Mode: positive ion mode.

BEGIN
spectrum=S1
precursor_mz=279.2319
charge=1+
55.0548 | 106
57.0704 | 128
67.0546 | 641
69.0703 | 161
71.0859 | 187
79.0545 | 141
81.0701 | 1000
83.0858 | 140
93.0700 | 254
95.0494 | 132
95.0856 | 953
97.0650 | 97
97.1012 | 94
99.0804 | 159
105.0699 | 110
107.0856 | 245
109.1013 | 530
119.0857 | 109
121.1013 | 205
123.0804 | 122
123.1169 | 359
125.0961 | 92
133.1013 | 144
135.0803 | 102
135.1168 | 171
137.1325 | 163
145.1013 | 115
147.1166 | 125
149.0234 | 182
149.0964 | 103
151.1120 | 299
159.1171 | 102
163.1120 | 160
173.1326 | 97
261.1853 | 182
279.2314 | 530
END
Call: Ion formula C18H31O2+; adduct and structure open. Elutes at 264 s.
Annotated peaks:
279.2314 = C18H31O2+ (precursor)
163.1120 = C11H15O+ loss of C7H16O
151.1120 = C10H15O+ loss of C8H16O
149.0964 = C10H13O+ loss of C8H18O
147.1166 = C11H15+ loss of C7H16O2
145.1013 = C11H13+ loss of C7H18O2
137.1325 = C10H17+ loss of C8H14O2
135.1168 = C10H15+ loss of C8H16O2
135.0803 = C9H11O+ loss of C9H20O
133.1013 = C10H13+ loss of C8H18O2
125.0961 = C8H13O+ loss of C10H18O
123.1169 = C9H15+ loss of C9H16O2
123.0804 = C8H11O+ loss of C10H20O
119.0857 = C9H11+ loss of C9H20O2
109.1013 = C8H13+ loss of C10H18O2
107.0856 = C8H11+ loss of C10H20O2
105.0699 = C8H9+ loss of C10H22O2
99.0804 = C6H11O+ loss of C12H20O
97.1012 = C7H13+ loss of C11H18O2
97.0650 = C6H9O+ loss of C12H22O
95.0856 = C7H11+ loss of C11H20O2
95.0494 = C6H7O+ loss of C12H24O
93.0700 = C7H9+ loss of C11H22O2
83.0858 = C6H11+ loss of C12H20O2
81.0701 = C6H9+ loss of C12H22O2
79.0545 = C6H7+
71.0859 = C5H11+
69.0703 = C5H9+
67.0546 = C5H7+
57.0704 = C4H9+
55.0548 = C4H7+

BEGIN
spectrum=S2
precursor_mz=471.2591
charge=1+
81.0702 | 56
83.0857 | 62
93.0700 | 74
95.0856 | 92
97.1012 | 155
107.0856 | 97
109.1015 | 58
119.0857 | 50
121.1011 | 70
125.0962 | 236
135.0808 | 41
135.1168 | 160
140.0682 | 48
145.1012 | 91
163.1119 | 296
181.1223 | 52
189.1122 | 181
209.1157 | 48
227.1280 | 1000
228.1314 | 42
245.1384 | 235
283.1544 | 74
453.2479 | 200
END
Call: Tentative composition C24H39O9+. Elutes at 266 s.
Annotated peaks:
453.2479 = C24H37O8+ loss of H2O
283.1544 = C15H23O5+ loss of C9H16O4
245.1384 = C12H21O5+
227.1280 = C12H19O4+
189.1122 = C9H17O4+
181.1223 = C11H17O2+
163.1119 = C11H15O+
145.1012 = C11H13+
135.1168 = C10H15+
135.0808 = C9H11O+
125.0962 = C8H13O+
119.0857 = C9H11+
109.1015 = C8H13+
107.0856 = C8H11+
97.1012 = C7H13+
95.0856 = C7H11+
93.0700 = C7H9+
83.0857 = C6H11+
81.0702 = C6H9+

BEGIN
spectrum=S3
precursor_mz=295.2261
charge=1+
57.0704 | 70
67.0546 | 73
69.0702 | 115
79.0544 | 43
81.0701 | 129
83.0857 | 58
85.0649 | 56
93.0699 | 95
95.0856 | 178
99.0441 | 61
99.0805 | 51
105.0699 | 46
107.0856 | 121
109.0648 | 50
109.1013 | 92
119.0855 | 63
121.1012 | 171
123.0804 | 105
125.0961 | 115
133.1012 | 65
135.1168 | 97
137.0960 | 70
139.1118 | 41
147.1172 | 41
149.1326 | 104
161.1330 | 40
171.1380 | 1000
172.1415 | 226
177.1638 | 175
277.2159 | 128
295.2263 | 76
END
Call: Ion formula C18H31O3+; adduct and structure open. Elutes at 266 s.
Annotated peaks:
295.2263 = C18H31O3+ (precursor)
277.2159 = C18H29O2+ loss of H2O
177.1638 = C13H21+ loss of C5H10O3
171.1380 = C10H19O2+ loss of C8H12O
161.1330 = C12H17+ loss of C6H14O3
149.1326 = C11H17+ loss of C7H14O3
147.1172 = C11H15+ loss of C7H16O3
139.1118 = C9H15O+ loss of C9H16O2
137.0960 = C9H13O+ loss of C9H18O2
135.1168 = C10H15+ loss of C8H16O3
133.1012 = C10H13+ loss of C8H18O3
125.0961 = C8H13O+ loss of C10H18O2
123.0804 = C8H11O+ loss of C10H20O2
119.0855 = C9H11+ loss of C9H20O3
109.1013 = C8H13+ loss of C10H18O3
109.0648 = C7H9O+ loss of C11H22O2
107.0856 = C8H11+ loss of C10H20O3
105.0699 = C8H9+ loss of C10H22O3
99.0805 = C6H11O+ loss of C12H20O2
99.0441 = C5H7O2+ loss of C13H24O
95.0856 = C7H11+
93.0699 = C7H9+
85.0649 = C5H9O+
83.0857 = C6H11+
81.0701 = C6H9+
79.0544 = C6H7+
69.0702 = C5H9+
67.0546 = C5H7+
57.0704 = C4H9+

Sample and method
Organism: Homo sapiens
MS platform: Q Exactive
Material: nasal cavity
Extract: ethanol-water (9:1)
Clinical group: healthy
Method: C18 positive ESI, Q Exactive
Project: Amerindians UrbanizationGradient
Tags: feces, urine, skin, urban
